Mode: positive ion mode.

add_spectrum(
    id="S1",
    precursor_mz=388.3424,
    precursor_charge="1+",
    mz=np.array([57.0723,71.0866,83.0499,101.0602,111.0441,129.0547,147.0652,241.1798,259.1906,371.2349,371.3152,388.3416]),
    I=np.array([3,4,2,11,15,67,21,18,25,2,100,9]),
    label=["","C5H11+","","C5H9O2+","C6H7O2+","C6H9O3+","C6H11O4+","","C14H27O4+","","C22H43O4+","C22H46NO4+ (precursor)"]
)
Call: Ion formula C22H46NO4+; adduct and structure open. Class: Fatty Acyls. (p = 1.00). tR 255 s.

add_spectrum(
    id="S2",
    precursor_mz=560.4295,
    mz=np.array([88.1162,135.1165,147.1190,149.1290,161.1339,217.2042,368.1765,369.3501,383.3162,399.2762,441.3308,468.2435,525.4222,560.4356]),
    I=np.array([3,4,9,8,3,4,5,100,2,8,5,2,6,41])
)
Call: No annotation. tR 247 s.

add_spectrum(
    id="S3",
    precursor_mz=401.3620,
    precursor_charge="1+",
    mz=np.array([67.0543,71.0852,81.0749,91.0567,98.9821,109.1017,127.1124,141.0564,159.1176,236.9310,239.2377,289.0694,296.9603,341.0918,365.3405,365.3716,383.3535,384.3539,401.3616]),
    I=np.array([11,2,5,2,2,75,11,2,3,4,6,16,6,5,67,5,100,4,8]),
    label=["C5H7+","","","","","C8H13+","C8H15O+","","","","C16H31O+","","","","C24H45O2+","","C24H47O3+","","C24H49O4+ (precursor)"]
)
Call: Ion C24H49O4+, likely [M+H]+ of C24H48O4; structure open. Class: Fatty Acyls. (p = 0.98). tR 219 s.

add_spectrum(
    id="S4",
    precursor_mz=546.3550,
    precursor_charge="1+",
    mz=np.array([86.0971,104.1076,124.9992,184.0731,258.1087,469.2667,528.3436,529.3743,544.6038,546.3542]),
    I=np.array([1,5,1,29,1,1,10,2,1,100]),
    label=["","C5H14NO+","C2H6O4P+","C5H15NO4P+","","","C28H51NO6P+","","","C28H53NO7P+ (precursor)"]
)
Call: lysophosphatidylcholine; LPC 20:3; C28H52NO7P; [M+H]+. tR 90 s.

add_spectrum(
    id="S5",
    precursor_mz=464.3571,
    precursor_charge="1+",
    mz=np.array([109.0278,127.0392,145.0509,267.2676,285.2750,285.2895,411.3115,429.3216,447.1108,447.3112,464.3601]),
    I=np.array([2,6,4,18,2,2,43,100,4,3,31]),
    label=["","C6H7O3+","","C18H35O+","","","C24H43O5+","C24H45O6+","","","C24H50NO7+ (precursor)"]
)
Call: Ion C24H50NO7+, likely [M+NH4]+ of C24H46O7; structure open. (p = 0.99). tR 184 s.
Chance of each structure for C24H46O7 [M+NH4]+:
- CCCCCCCCCCCCCCCCCC(=O)OCC1OC(O)C(O)C(O)C1O (0.21)
- CCCCCCCCCCCCCCCCCC(=O)OC1C(O)OC(CO)C(O)C1O (0.05)
- CCCCCCCCCCCCCCCCCC(=O)OC1C(O)C(O)OC(CO)C1O (0.04)
- CCCCCCCCCCCCCCCCCC(=O)OC1C(O)C(O)C(O)C(O)C1O (0.04)
- CCCCCCCCCCCCCCCCCC(=O)OCC(O)C(O)C(O)C(O)C=O (0.03)
- other (0.63)

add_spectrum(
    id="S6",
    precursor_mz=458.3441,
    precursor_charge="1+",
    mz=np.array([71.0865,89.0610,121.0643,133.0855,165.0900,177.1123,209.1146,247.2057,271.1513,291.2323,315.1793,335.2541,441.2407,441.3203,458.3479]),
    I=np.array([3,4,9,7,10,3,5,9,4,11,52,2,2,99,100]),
    label=["","","C8H9O+","","","","","C17H27O+","","","C16H27O6+","","","C25H45O6+","C25H48NO6+ (precursor)"]
)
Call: Ion C25H48NO6+, likely [M+NH4]+ of C25H44O6; structure open. (p = 0.99). tR 91 s.
Chance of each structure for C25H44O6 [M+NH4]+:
- CCCCCCC(C)(C)c1ccc(OCCOCCOCCOCCOCCO)cc1 (0.50)
- CCCCCCCCCc1ccc(OCCOCCOCCOCCOCCO)cc1 (0.06)
- CCC(C)CCC(CC)c1ccc(OCCOCCOCCOCCOCCO)cc1 (0.04)
- CCCCCC(C)(CC)c1ccc(OCCOCCOCCOCCOCCO)cc1 (0.04)
- other (0.36)

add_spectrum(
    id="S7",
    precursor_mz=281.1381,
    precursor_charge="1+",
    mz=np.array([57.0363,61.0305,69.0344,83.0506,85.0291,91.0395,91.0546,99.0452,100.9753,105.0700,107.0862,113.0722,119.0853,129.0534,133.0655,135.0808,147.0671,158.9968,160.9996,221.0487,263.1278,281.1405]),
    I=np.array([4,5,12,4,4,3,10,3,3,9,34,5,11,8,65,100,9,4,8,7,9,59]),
    label=["","","C4H5O+","","","","C7H7+","","","C8H9+","C8H11+","","C9H11+","","C9H9O+","C9H11O+","","","","","C15H19O4+","C15H21O5+ (precursor)"]
)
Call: Ion formula C15H21O5+; adduct and structure open. (p = 0.99). tR 45 s.

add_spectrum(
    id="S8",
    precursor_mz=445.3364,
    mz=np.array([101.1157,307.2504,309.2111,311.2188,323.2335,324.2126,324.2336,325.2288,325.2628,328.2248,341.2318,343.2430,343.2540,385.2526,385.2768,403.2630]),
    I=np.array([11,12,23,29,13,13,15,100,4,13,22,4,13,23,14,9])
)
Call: No confident match or formula. tR 194 s.

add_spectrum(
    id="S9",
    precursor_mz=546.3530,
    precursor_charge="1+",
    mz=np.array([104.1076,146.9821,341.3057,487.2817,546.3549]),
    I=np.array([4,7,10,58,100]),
    label=["C5H14NO+","C2H5NaO4P+","C21H41O3+","C23H45NaO7P+","C26H54NNaO7P+ (precursor)"]
)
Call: Lipid LPC 18:0 (C26H54NO7P, [M+Na]+), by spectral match. The spectrum gives chain length, not branching or attachment site. (lysophosphatidylcholine). tR 137 s.

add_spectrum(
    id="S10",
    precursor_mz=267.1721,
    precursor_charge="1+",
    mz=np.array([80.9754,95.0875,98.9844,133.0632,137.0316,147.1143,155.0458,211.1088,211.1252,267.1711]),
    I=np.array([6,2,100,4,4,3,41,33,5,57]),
    label=["","","H4O4P+","","","","","C8H20O4P+","","C12H28O4P+ (precursor)"]
)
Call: [M+H]+ of C12H27O4P: Tributyl phosphate, CCCCOP(=O)(OCCCC)OCCCC. Class: Organic phosphoric acids and derivatives. (p = 0.92). tR 71 s.
Chance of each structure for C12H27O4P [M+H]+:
- Tributyl phosphate, CCCCOP(=O)(OCCCC)OCCCC (0.92)
- other (0.08)

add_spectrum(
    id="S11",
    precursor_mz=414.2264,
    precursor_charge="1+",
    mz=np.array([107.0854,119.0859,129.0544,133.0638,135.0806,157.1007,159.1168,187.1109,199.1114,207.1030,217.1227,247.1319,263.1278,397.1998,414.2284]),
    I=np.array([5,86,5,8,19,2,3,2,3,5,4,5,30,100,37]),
    label=["C8H11+","C9H11+","C6H9O3+","","C9H11O+","","","","","","C14H17O2+","","C15H19O4+","C24H29O5+","C24H32NO5+ (precursor)"]
)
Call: Ion formula C24H32NO5+; adduct and structure open. (p = 0.99). tR 56 s.

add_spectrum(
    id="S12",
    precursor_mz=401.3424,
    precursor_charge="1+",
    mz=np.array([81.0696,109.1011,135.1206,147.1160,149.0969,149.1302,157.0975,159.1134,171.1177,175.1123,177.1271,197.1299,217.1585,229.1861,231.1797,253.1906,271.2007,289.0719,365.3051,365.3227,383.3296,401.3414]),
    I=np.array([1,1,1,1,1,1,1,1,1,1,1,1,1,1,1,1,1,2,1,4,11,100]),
    label=["C6H9+","C8H13+","","","C10H13O+","","","","C13H15+","C12H15O+","C12H17O+","","C15H21O+","","","","","","","C27H41+","C27H43O+","C27H45O2+ (precursor)"]
)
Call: Ion formula C27H45O2+; adduct and structure open. Class: Steroids and steroid derivatives. (p = 1.00). tR 229 s.
Chance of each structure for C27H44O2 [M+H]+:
- alfacalcidol, C=C1C(=CC=C2CCCC3(C)C2CCC3C(C)CCCC(C)C)CC(O)CC1O (0.27)
- cholesta-5,7-dien-3beta,25-diol, CC(CCCC(C)(C)O)C1CCC2C3=CC=C4CC(O)CCC4(C)C3CCC21C (0.09)
- 7-Dehydrocholesterol 5,6-oxide, CC(C)CCCC(C)C1CCC2C3=CC4OC45CC(O)CCC5(C)C3CCC21C (0.07)
- Calcidiol, C=C1CCC(O)CC1=CC=C1CCCC2(C)C1CCC2C(C)CCCC(C)(C)O (0.04)
- other (0.53)

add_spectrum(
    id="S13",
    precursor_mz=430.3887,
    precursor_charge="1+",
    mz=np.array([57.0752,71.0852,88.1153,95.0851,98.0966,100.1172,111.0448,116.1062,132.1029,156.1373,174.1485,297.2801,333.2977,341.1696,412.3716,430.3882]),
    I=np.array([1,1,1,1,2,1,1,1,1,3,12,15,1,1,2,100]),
    label=["","","","C7H11+","C6H12N+","","","C6H14NO+","","","C9H20NO2+","C19H37O2+","","","","C25H52NO4+ (precursor)"]
)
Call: Ion C25H52NO4+, likely [M+H]+ of C25H51NO4; structure open. Class: Fatty Acyls. (p = 0.97). tR 259 s.
Chance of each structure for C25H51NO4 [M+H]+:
- CCCCCCCCCCCCCCCC(=O)OC(C)CN(CC(C)O)CC(C)O (in silico) (0.17)
- other (0.83)

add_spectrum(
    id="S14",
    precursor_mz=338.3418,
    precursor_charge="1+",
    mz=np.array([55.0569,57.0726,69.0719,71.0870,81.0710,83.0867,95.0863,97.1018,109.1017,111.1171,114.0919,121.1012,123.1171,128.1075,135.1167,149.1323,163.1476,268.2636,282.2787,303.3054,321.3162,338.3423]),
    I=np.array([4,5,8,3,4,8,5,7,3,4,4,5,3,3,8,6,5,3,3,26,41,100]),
    label=["","","","","C6H9+","","C7H11+","C7H13+","C8H13+","C8H15+","C6H12NO+","C9H13+","C9H15+","C7H14NO+","C10H15+","C11H17+","C12H19+","C17H34NO+","C18H36NO+","C22H39+","C22H41O+","C22H44NO+ (precursor)"]
)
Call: Ion formula C22H44NO+; adduct and structure open. Class: Fatty Acyls. (p = 1.00). tR 272 s.

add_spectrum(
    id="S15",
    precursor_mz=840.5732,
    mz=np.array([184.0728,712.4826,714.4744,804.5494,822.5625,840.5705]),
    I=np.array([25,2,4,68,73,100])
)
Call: Not annotated. tR 197 s.

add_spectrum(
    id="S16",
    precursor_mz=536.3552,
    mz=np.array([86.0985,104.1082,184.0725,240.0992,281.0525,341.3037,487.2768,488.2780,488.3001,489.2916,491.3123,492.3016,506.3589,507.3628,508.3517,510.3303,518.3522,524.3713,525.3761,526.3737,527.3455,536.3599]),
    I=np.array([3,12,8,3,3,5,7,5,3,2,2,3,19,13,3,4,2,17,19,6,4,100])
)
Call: No annotation. tR 143 s.

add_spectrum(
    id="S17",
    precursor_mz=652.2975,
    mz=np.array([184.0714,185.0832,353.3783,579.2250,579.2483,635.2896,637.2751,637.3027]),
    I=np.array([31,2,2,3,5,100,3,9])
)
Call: No annotation. tR 160 s.

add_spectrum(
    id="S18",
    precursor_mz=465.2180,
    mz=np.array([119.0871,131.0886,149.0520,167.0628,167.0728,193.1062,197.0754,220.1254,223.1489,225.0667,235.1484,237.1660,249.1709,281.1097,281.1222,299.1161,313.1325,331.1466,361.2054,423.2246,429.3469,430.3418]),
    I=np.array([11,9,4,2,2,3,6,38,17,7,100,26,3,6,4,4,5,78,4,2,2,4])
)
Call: No confident match or formula. tR 150 s.

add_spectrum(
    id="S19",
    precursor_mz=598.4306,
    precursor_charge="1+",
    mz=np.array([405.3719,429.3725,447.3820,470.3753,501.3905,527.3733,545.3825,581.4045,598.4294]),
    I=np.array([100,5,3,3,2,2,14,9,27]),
    label=["C27H49O2+","C29H49O2+","","","","","C33H53O6+","C33H57O8+","C33H60NO8+ (precursor)"]
)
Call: Ion C33H60NO8+, likely [M+NH4]+ of C33H56O8; structure open. (p = 0.95). tR 235 s.
Chance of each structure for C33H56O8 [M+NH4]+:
- CCCCCCCCCCCCCCCCCCCCCc1cc(O)cc(OC2OC(C(=O)O)C(O)C(O)C2O)c1 (in silico) (0.21)
- other (0.79)

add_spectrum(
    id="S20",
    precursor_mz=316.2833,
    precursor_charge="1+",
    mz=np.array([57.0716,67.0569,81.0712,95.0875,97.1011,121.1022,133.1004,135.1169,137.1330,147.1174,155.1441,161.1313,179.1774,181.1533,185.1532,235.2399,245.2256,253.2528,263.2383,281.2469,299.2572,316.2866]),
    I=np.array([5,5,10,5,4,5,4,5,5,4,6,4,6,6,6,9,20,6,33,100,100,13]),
    label=["","","","","C7H13+","C9H13+","","C10H15+","C10H17+","C11H15+","C10H19O+","","","","C11H21O2+","","C18H29+","C17H33O+","C18H31O+","C18H33O2+","C18H35O3+","C18H38NO3+ (precursor)"]
)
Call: Ion C18H38NO3+, likely [M+NH4]+ of C18H34O3; structure open. Class: Fatty Acyls. (p = 0.98). tR 66 s.
Chance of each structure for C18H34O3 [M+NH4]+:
- 10-Oxooctadecanoic acid, CCCCCCCCC(=O)CCCCCCCCC(=O)O (0.19)
- FA 18:1+1O, CCCCCCCCC1OC1CCCCCCCC(=O)O (0.13)
- 9-Oxooctadecanoic acid, CCCCCCCCCC(=O)CCCCCCCC(=O)O (0.10)
- 8-oxo-octadecanoic acid, CCCCCCCCCCC(=O)CCCCCCC(=O)O (0.03)
- 12-Oxooctadecanoic acid, CCCCCCC(=O)CCCCCCCCCCC(=O)O (0.03)
- other (0.52)

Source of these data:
Species: Rattus norvegicus
Feeding state: Fed
Time: 52 weeks of diet
Genotype: high capacity runner
Treatment: ad libitum feeding
Method: reversed phase LC-QTOF
Material: plasma
Title: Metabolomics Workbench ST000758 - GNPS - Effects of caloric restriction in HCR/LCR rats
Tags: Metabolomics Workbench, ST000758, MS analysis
